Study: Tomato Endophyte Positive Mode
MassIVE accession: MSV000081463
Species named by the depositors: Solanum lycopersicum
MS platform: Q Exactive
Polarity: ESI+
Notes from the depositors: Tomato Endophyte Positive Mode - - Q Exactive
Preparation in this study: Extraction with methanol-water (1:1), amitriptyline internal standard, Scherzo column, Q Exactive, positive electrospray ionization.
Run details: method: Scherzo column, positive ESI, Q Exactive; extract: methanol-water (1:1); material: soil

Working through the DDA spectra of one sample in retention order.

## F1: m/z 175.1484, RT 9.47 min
strong (>30%): 175.1484 [precursor] 119.0857 [C9H11+ (loss of C4H8)] 133.1013 [C10H13+ (loss of C3H6)]
medium (5-30%): 105.0700 [C8H9+ (loss of C5H10)] 147.1170 [C11H15+ (loss of C2H4)] 91.0544 [C7H7+ (loss of C6H12)]
weak (<5%): 145.1013 [C11H13+ (loss of C2H6)] 95.0856 [C7H11+ (loss of C6H8)] 160.1250 107.0857 [C8H11+ (loss of C5H8)] 81.0702 [C6H9+ (loss of C7H10)] 83.0858 [C6H11+ (loss of C7H8)]
ID: The ion is C13H19+. Estimated probability 1.00.

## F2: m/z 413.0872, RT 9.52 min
strong (>30%): 339.0506 [C18H11O7+ (loss of C3H6O2)] 395.0768 [C21H15O8+ (loss of H2O)]
medium (5-30%): 311.0548 [C17H11O6+] 299.0548 [C16H11O6+] 327.0499 [C17H11O7+ (loss of C4H6O2)] 323.0552 [C18H11O6+ (loss of C3H6O3)] 313.0705 [C17H13O6+] 339.0854 [C19H15O6+ (loss of C2H2O3)]
weak (<5%): 413.0880 [precursor] 371.0393 [C18H11O9+ (loss of C3H6)] 81.0701 [C6H9+] 353.0667 [C19H13O7+ (loss of C2H4O2)]
ID: The ion is C21H17O9+. Estimated probability 0.91.

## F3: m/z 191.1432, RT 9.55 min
strong (>30%): 191.1432 [precursor] 107.0856 [C8H11+ (loss of C5H8O)] 133.1013 [C10H13+ (loss of C3H6O)]
medium (5-30%): 81.0701 [C6H9+] 79.0545 [C6H7+] 121.1013 [C9H13+ (loss of C4H6O)] 173.1327 [C13H17+ (loss of H2O)] 131.0857 [C10H11+ (loss of C3H8O)] 107.0492 [C7H7O+ (loss of C6H12)] 135.0805 [C9H11O+ (loss of C4H8)] 145.1013 [C11H13+ (loss of C2H6O)] 105.0700 [C8H9+ (loss of C5H10O)] 93.0700 [C7H9+ (loss of C6H10O)] 83.0494 [C5H7O+] 121.0649 [C8H9O+ (loss of C5H10)] 149.1327 [C11H17+ (loss of C2H2O)] 91.0543 [C7H7+] 149.0963 [C10H13O+ (loss of C3H6)] 103.0543 [C8H7+ (loss of C5H12O)] 163.0753 147.1170 [C11H15+ (loss of C2H4O)] 137.0962 [C9H13O+ (loss of C4H6)] 131.0494 119.0856 [C9H11+ (loss of C4H8O)] 163.0585 95.0856 [C7H11+ (loss of C6H8O)] 95.0492 [C6H7O+ (loss of C7H12)] 109.0650 [C7H9O+ (loss of C6H10)] 148.0520 109.1012 [C8H13+ (loss of C5H6O)] 135.1169 [C10H15+ (loss of C3H4O)] 158.1092 [C12H14+•] 163.1120 [C11H15O+ (loss of C2H4)] 123.0805 [C8H11O+ (loss of C5H8)] 135.0443 117.0699 [C9H9+ (loss of C4H10O)]
ID: The ion is C13H19O+. Estimated probability 1.00.

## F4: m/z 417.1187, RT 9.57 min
strong (>30%): 299.0547 [C16H11O6+] 337.0708 [C19H13O6+ (loss of C2H8O3)] 399.1081 [C21H19O8+ (loss of H2O)] 381.0974 [C21H17O7+ (loss of 2 H2O)] 313.0702 [C17H13O6+] 355.0817 [C19H15O7+ (loss of C2H6O2)]
medium (5-30%): 325.0707 [C18H13O6+ (loss of C3H8O3)] 343.0817 [C18H15O7+ (loss of C3H6O2)] 287.0549 [C15H11O6+] 339.0867 [C19H15O6+ (loss of C2H6O3)] 327.0864 [C18H15O6+ (loss of C3H6O3)] 417.1176 [precursor] 363.0868 [C21H15O6+ (loss of 3 H2O)] 353.1026 [C20H17O6+ (loss of CH2O2 + H2O)] 323.0550 [C18H11O6+ (loss of C3H10O3)] 309.0752 [C18H13O5+] 165.0186 [C8H5O4+] 161.0233 [C9H5O3+]
weak (<5%): 137.0234 [C7H5O3+]
ID: The ion is C21H21O9+. Likely class: Flavonoids. Estimated probability 1.00.

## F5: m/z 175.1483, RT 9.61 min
strong (>30%): 175.1484 [precursor] 133.1013 [C10H13+ (loss of C3H6)] 119.0857 [C9H11+ (loss of C4H8)]
medium (5-30%): 105.0700 [C8H9+ (loss of C5H10)] 147.1170 [C11H15+ (loss of C2H4)] 81.0701 [C6H9+ (loss of C7H10)] 91.0543 [C7H7+ (loss of C6H12)] 107.0856 [C8H11+ (loss of C5H8)] 95.0857 [C7H11+ (loss of C6H8)]
weak (<5%): 93.0700 [C7H9+ (loss of C6H10)] 131.0856 [C10H11+ (loss of C3H8)] 145.1016 [C11H13+ (loss of C2H6)] 160.1250
ID: The ion is C13H19+. Estimated probability 1.00.
Chance of each structure for C13H20O [M+H-H2O]+: 0.12 2,5,5-trimethyl-1,3,6,7-tetrahydronaphthalen-2-ol, CC1(O)CC=C2C(=CCCC2(C)C)C1 | 0.03 CC1=CC2=CC(O)CC(C)(C)C2CC1 (in silico) | 0.85 other

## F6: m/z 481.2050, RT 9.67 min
strong (>30%): 481.2049 [precursor] 437.2152 [C21H34NaO8+ (loss of CO2)]
medium (5-30%): 395.2045 [C19H32NaO7+ (loss of C3H2O3)] 233.1518 [C13H22NaO2+]
weak (<5%): 419.2057 [C21H32NaO7+ (loss of CH2O3)] 81.0702 [C6H9+] 294.1692 271.0412 275.1632 [C15H24NaO3+] 109.1013 [C8H13+] 79.0545 [C6H7+] 93.0699 [C7H9+]
ID: Ion C22H34NaO10+, likely [M+Na]+ of C22H34O10; structure open. Estimated probability 0.94.
Chance of each structure for C22H34O10 [M+Na]+: 0.35 CC1=CC(=O)CC(C)(C)C1CCC(C)OC1OC(COC(=O)CC(=O)O)C(O)C(O)C1O | 0.65 other

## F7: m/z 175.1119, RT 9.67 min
strong (>30%): 175.1121 [precursor] 119.0857 [C9H11+ (loss of C3H4O)] 133.1013 [C10H13+ (loss of C2H2O)] 91.0543 [C7H7+ (loss of C5H8O)] 157.1015 [C12H13+ (loss of H2O)] 105.0700 [C8H9+ (loss of C4H6O)]
medium (5-30%): 129.0700 [C10H9+ (loss of C2H6O)] 147.1169 [C11H15+ (loss of CO)] 131.0857 [C10H11+ (loss of C2H4O)] 81.0701 [C6H9+ (loss of C6H6O)] 79.0545 [C6H7+ (loss of C6H8O)] 93.0700 [C7H9+ (loss of C5H6O)] 133.0651 [C9H9O+ (loss of C3H6)] 142.0778 [C11H10+•] 107.0493 [C7H7O+ (loss of C5H8)] 147.0808 [C10H11O+ (loss of C2H4)] 95.0492 [C6H7O+ (loss of C6H8)] 107.0856 [C8H11+ (loss of C4H4O)] 95.0857 [C7H11+ (loss of C5H4O)] 115.0543 [C9H7+ (loss of C3H8O)] 117.0700 [C9H9+ (loss of C3H6O)]
weak (<5%): 119.0492 [C8H7O+ (loss of C4H8)] 145.1013 [C11H13+ (loss of CH2O)] 160.0521 81.0337 [C5H5O+ (loss of C7H10)]
ID: The ion is C12H15O+. Possibly formed in the source. Estimated probability 1.00.

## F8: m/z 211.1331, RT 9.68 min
strong (>30%): 81.0337 [C5H5O+] 193.1225 [C12H17O2+ (loss of H2O)] 83.0493 [C5H7O+] 83.0857 [C6H11+] 95.0493 [C6H7O+] 81.0701 [C6H9+] 91.0543 [C7H7+]
medium (5-30%): 79.0545 [C6H7+] 175.1119 [C12H15O+ (loss of 2 H2O)] 119.0857 [C9H11+ (loss of C3H8O3)] 105.0700 [C8H9+] 157.1015 [C12H13+ (loss of 3 H2O)] 211.1331 [precursor] 147.1170 [C11H15+ (loss of CH2O2 + H2O)] 93.0700 [C7H9+] 133.1013 [C10H13+ (loss of C2H6O3)] 131.0857 [C10H11+ (loss of C2H8O3)] 95.0857 [C7H11+] 129.0700 [C10H9+ (loss of C2H10O3)] 111.0807 [C7H11O+] 109.1013 [C8H13+] 121.1013 [C9H13+ (loss of C3H6O3)] 107.0856 [C8H11+] 97.1012 [C7H13+] 149.0964 135.1168 [C10H15+ (loss of C2H4O3)] 107.0494 109.0649 [C7H9O+]
weak (<5%): 123.0802 [C8H11O+ (loss of C4H8O2)] 147.0805 142.0779 97.0648 [C6H9O+]
ID: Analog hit: Brassylic acid | O=C(O)CCCCCCCCCCCC(=O)O | [M+H-H2O]+ | delta -16.0313 | -CH4. Ion formula C12H19O3+. The formula is firmer than the structure.

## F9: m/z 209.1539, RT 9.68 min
strong (>30%): 109.0649 [C7H9O+] 163.0392
medium (5-30%): 191.1432 [C13H19O+ (loss of H2O)] 135.0805 [C9H11O+ (loss of C4H10O)] 95.0856 [C7H11+] 107.0856 [C8H11+] 93.0700 [C7H9+] 135.0443 145.0285 209.1538 [precursor] 135.1169 [C10H15+ (loss of C3H6O2)] 81.0701 [C6H9+] 79.0545 [C6H7+] 123.0805 [C8H11O+ (loss of C5H10O)] 163.1119 [C11H15O+ (loss of C2H6O)] 145.1013 [C11H13+ (loss of C2H8O2)] 109.1013 [C8H13+] 95.0492 [C6H7O+] 173.1326 [C13H17+ (loss of 2 H2O)] 121.0649 [C8H9O+ (loss of C5H12O)] 121.1013 [C9H13+ (loss of C4H8O2)] 153.0912 [C9H13O2+ (loss of C4H8)] 91.0544 [C7H7+] 131.0857 [C10H11+ (loss of C3H10O2)] 151.1120 [C10H15O+ (loss of C3H6O)]
weak (<5%): 105.0699 [C8H9+] 149.0602 107.0493 [C7H7O+] 117.0335 117.0700
ID: The ion is C13H21O2+. Estimated probability 1.00.

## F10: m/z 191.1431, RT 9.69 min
strong (>30%): 191.1432 [precursor] 135.0806 [C9H11O+ (loss of C4H8)] 109.1013 [C8H13+ (loss of C5H6O)] 173.1328 [C13H17+ (loss of H2O)] 131.0857 [C10H11+ (loss of C3H8O)] 107.0857 [C8H11+ (loss of C5H8O)]
medium (5-30%): 109.0649 [C7H9O+ (loss of C6H10)] 121.1013 [C9H13+ (loss of C4H6O)] 133.1013 [C10H13+ (loss of C3H6O)] 105.0700 [C8H9+ (loss of C5H10O)] 123.0806 [C8H11O+ (loss of C5H8)] 149.0963 [C10H13O+ (loss of C3H6)] 71.0495 [C4H7O+] 95.0856 [C7H11+ (loss of C6H8O)] 145.1014 [C11H13+ (loss of C2H6O)] 95.0492 [C6H7O+ (loss of C7H12)] 147.1171 [C11H15+ (loss of C2H4O)] 91.0544 [C7H7+] 149.1328 [C11H17+ (loss of C2H2O)] 93.0700 [C7H9+ (loss of C6H10O)] 81.0702 [C6H9+] 119.0858 [C9H11+ (loss of C4H8O)] 158.1093 79.0545 [C6H7+] 117.0702 [C9H9+ (loss of C4H10O)] 97.0649 [C6H9O+ (loss of C7H10)] 85.0650 [C5H9O+] 121.0646 [C8H9O+ (loss of C5H10)]
ID: The ion is C13H19O+. Estimated probability 1.00.

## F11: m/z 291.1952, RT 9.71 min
strong (>30%): 291.1927 [precursor] 135.0807 [C9H11O+] 273.1849 [C18H25O2+ (loss of H2O)] 81.0701 [C6H9+] 93.0700 [C7H9+] 79.0545 [C6H7+] 105.0701 [C8H9+] 119.0858 [C9H11+]
medium (5-30%): 107.0857 [C8H11+] 91.0544 [C7H7+] 95.0857 [C7H11+] 109.0649 [C7H9O+] 131.0857 [C10H11+] 145.1015 [C11H13+] 107.0492 [C7H7O+] 121.1014 [C9H13+] 149.0964 [C10H13O+] 95.0493 [C6H7O+] 133.1013 [C10H13+] 117.0700 [C9H9+] 147.0806 [C10H11O+] 121.0650 [C8H9O+] 109.1013 [C8H13+] 83.0494 123.0806 [C8H11O+] 161.0962 [C11H13O+] 143.0856 [C11H11+] 171.1170 [C13H15+] 157.1014 [C12H13+] 147.1172 [C11H15+] 135.1171 [C10H15+] 149.1328 [C11H17+] 129.0699 [C10H9+] 151.0757 83.0857 125.0963
ID: Level 3: related to the [M+H]+ ion of 8-[3-oxo-2-[(E)-pent-2-enyl]cyclopenten-1-yl]octanoic acid, CCC=CCC1=C(CCCCCCCC(=O)O)CCC1=O, with -H2 (-2.0157 Da). Ion C18H27O3+, neutral C18H26O3. Suggests two fewer hydrogens (one more ring or double bond). The scaffold is a hypothesis.

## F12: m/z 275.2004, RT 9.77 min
strong (>30%): 275.2006 [precursor] 105.0701 [C8H9+] 133.1014 [C10H13+] 119.0857 [C9H11+]
medium (5-30%): 91.0544 [C7H7+] 147.1170 [C11H15+] 81.0702 [C6H9+] 93.0701 [C7H9+] 145.1014 [C11H13+] 79.0546 [C6H7+] 107.0857 [C8H11+] 131.0857 [C10H11+] 95.0857 [C7H11+] 159.1172 [C12H15+] 257.1904 [C18H25O+ (loss of H2O)] 121.1014 [C9H13+] 149.0963 [C10H13O+] 239.1797 [C18H23+ (loss of 2 H2O)] 117.0700 [C9H9+] 163.1119 [C11H15O+] 161.1330 [C12H17+] 109.1012 [C8H13+] 109.0649 [C7H9O+] 135.1169 [C10H15+]
weak (<5%): 242.0213 173.1329 [C13H17+] 95.0493 [C6H7O+] 107.0493 [C7H7O+] 83.0857 [C6H11+] 229.1958 [C17H25+ (loss of CH2O2)] 135.0806 [C9H11O+] 157.1013 [C12H13+] 97.0650 [C6H9O+] 197.1330 [C15H17+ (loss of C3H10O2)] 121.0652 [C8H9O+] 183.1174
ID: The ion is C18H27O2+. Likely class: Fatty Acyls. Estimated probability 1.00.

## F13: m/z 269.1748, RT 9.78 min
strong (>30%): 81.0701 [C6H9+] 93.0700 [C7H9+] 269.1748 [precursor] 149.1327 [C11H17+] 107.0856 [C8H11+] 79.0545 [C6H7+]
medium (5-30%): 95.0856 [C7H11+] 159.1172 [C12H15+] 121.1013 [C9H13+] 91.0543 [C7H7+] 83.0858 [C6H11+] 97.0649 [C6H9O+] 135.1169 [C10H15+] 133.1014 [C10H13+] 131.0856 [C10H11+] 177.1277 [C12H17O+ (loss of C3H8O3)] 117.0700 [C9H9+] 195.1381 [C12H19O2+ (loss of C3H6O2)] 105.0701 [C8H9+] 111.0806 [C7H11O+] 83.0494 [C5H7O+] 95.0493 [C6H7O+] 85.0650 [C5H9O+] 109.1014 [C8H13+] 71.0496 [C4H7O+] 128.1070 119.0858 [C9H11+] 99.0806 [C6H11O+]
weak (<5%): 109.0650 [C7H9O+] 123.1166 [C9H15+]
ID: The ion is C15H25O4+. Estimated probability 1.00.

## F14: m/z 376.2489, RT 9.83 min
strong (>30%): 376.2500 [precursor] 344.2227 [C21H30NO3+ (loss of CH4O)]
medium (5-30%): 330.2066 [C20H28NO3+ (loss of C2H6O)] 332.2588 [C21H34NO2+ (loss of CO2)] 218.1179 [C13H16NO2+]
weak (<5%): 120.0810 [C8H10N+] 316.2264 [C20H30NO2+ (loss of C2H4O2)] 330.1702 330.2436 [C21H32NO2+ (loss of CH2O2)] 190.0866 [C11H12NO2+] 204.1022 [C12H14NO2+] 302.2116 [C19H28NO2+ (loss of C3H6O2)] 121.0887 348.1805 132.0810 [C9H10N+] 81.0701 [C6H9+] 134.0967 [C9H12N+] 146.0965 [C10H12N+] 272.2007 [C18H26NO+] 219.0890 105.0702 [C8H9+]
ID: Ion C22H34NO4+, likely [M+H]+ of C22H33NO4; structure open. Estimated probability 0.77.
Chance of each structure for C22H33NO4 [M+H]+: 0.14 Neotuberostemonine, CCC1C2CCCCN3C(C4CC(C)C(=O)O4)CC(C4C(C)C(=O)OC14)C23 | 0.04 CCOC(=O)C1(C)CCCC2(C)C1CCC1(C(=O)O)CC(C)(C#N)CCC12 | 0.82 other

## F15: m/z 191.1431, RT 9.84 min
strong (>30%): 191.1433 [precursor] 173.1328 [C13H17+ (loss of H2O)]
medium (5-30%): 135.0806 [C9H11O+ (loss of C4H8)] 133.1014 [C10H13+ (loss of C3H6O)] 131.0857 [C10H11+ (loss of C3H8O)] 107.0857 [C8H11+ (loss of C5H8O)] 121.1013 [C9H13+ (loss of C4H6O)] 109.1014 [C8H13+ (loss of C5H6O)] 147.1170 [C11H15+ (loss of C2H4O)] 145.1014 [C11H13+ (loss of C2H6O)] 93.0700 [C7H9+ (loss of C6H10O)] 105.0700 [C8H9+ (loss of C5H10O)] 91.0544 [C7H7+] 121.0651 [C8H9O+ (loss of C5H10)] 149.0965 [C10H13O+ (loss of C3H6)] 149.1327 [C11H17+ (loss of C2H2O)] 109.0650 [C7H9O+ (loss of C6H10)] 107.0493 [C7H7O+ (loss of C6H12)] 173.0966 95.0857 [C7H11+ (loss of C6H8O)] 97.0650 [C6H9O+ (loss of C7H10)] 103.0543 [C8H7+ (loss of C5H12O)] 119.0857 [C9H11+ (loss of C4H8O)] 81.0701 [C6H9+] 95.0493 [C6H7O+ (loss of C7H12)] 79.0545 [C6H7+] 163.1121 [C11H15O+ (loss of C2H4)] 123.0806 [C8H11O+ (loss of C5H8)] 131.0493 135.1169 [C10H15+ (loss of C3H4O)] 158.1095 [C12H14+•] 117.0700 [C9H9+ (loss of C4H10O)] 163.0754
weak (<5%): 163.1483 [C12H19+ (loss of CO)] 118.0415 71.0496 [C4H7O+]
ID: The ion is C13H19O+. Estimated probability 1.00.

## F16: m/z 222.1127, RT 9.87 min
strong (>30%): 222.1130 [precursor] 119.0493 [C8H7O+] 178.1228 [C11H16NO+ (loss of CO2)] 91.0543 [C7H7+] 135.0442 [C8H7O2+ (loss of C4H9NO)]
medium (5-30%): 163.0392 [C9H7O3+ (loss of C3H9N)] 118.0414 [C8H6O+•] 107.0491 [C7H7O+]
weak (<5%): 204.1381
ID: The ion is C12H16NO3+. Estimated probability 1.00.

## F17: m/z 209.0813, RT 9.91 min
strong (>30%): 209.0813 [precursor] 173.0601 [C11H9O2+ (loss of 2 H2O)] 191.0706 [C11H11O3+ (loss of H2O)]
medium (5-30%): 145.0651 [C10H9O+ (loss of CH2O2 + H2O)] 149.0601 [C9H9O2+ (loss of C2H4O2)] 121.0650 [C8H9O+ (loss of C3H4O3)] 177.0550 [C10H9O3+ (loss of CH4O)] 109.0650 [C7H9O+] 107.0857 [C8H11+] 163.0757 [C10H11O2+ (loss of CH2O2)] 135.0807 [C9H11O+ (loss of C2H2O3)] 93.0701 [C7H9+] 191.1434 117.0702 [C9H9+ (loss of C2H4O4)] 91.0544 [C7H7+] 106.0415 [C7H6O+•] 95.0494 [C6H7O+] 153.0913 [C9H13O2+ (loss of C2O2)] 95.0857 [C7H11+] 121.1014 [C9H13+ (loss of C2O4)] 79.0546 [C6H7+] 163.0394 [C9H7O3+ (loss of C2H6O)] 81.0702 [C6H9+] 149.0965 151.1121 135.1170 163.1123 181.0864 [C10H13O3+ (loss of CO)] 145.1014 83.0494 [C5H7O+] 145.0286 [C9H5O2+ (loss of C2H8O2)] 173.1330 125.0599 [C7H9O2+ (loss of C4H4O2)] 194.0578 [C10H10O4+•] 109.1013 [C8H13+ (loss of C3O4)] 93.0337 [C6H5O+]
ID: The ion is C11H13O4+. Estimated probability 1.00.
Chance of each structure: 0.14 Genipin, COC(=O)C1=COC(O)C2C(CO)=CCC12 as [M+H-H2O]+ | 0.03 5-(3,4-Dihydroxybenzyl)-4,5-dihydrofuran-2(3H)-one, O=C1CCC(Cc2ccc(O)c(O)c2)O1 as [M+H]+ | 0.03 O=C1OC(=CC=CCO)C=C1C=CCO as [M+H]+ | 0.80 other

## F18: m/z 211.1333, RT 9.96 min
strong (>30%): 81.0338 [C5H5O+] 83.0494 [C5H7O+] 193.1226 [C12H17O2+ (loss of H2O)] 83.0858 [C6H11+] 95.0493 [C6H7O+] 81.0702 [C6H9+] 91.0544 [C7H7+]
medium (5-30%): 79.0546 [C6H7+] 119.0857 [C9H11+ (loss of C3H8O3)] 105.0701 [C8H9+] 175.1121 [C12H15O+ (loss of 2 H2O)] 93.0701 [C7H9+] 157.1016 [C12H13+ (loss of 3 H2O)] 211.1326 [precursor] 147.1171 [C11H15+ (loss of CH2O2 + H2O)] 133.1014 [C10H13+ (loss of C2H6O3)] 131.0858 [C10H11+ (loss of C2H8O3)] 111.0806 [C7H11O+] 95.0856 [C7H11+] 129.0701 [C10H9+ (loss of C2H10O3)] 107.0857 [C8H11+] 167.0707 [C9H11O3+ (loss of C3H8)] 149.0964 [C10H13O+ (loss of C2H6O2)] 121.1014 [C9H13+ (loss of C3H6O3)] 109.1014 [C8H13+] 109.0651 [C7H9O+] 97.1013 [C7H13+] 135.1169 [C10H15+ (loss of C2H4O3)] 107.0493 [C7H7O+] 97.0650 [C6H9O+] 123.0807 [C8H11O+ (loss of C4H8O2)] 165.1101 147.0810 [C10H11O+ (loss of C2H8O2)]
weak (<5%): 133.0651 [C9H9O+ (loss of C3H10O2)] 71.0495 [C4H7O+] 137.0965 [C9H13O+ (loss of C3H6O2)]
ID: The ion is C12H19O3+. Estimated probability 1.00.
Chance of each structure for C12H18O3 [M+H]+: 0.29 2-furan-octanoic acid, O=C(O)CCCCCCCc1ccco1 | 0.71 other
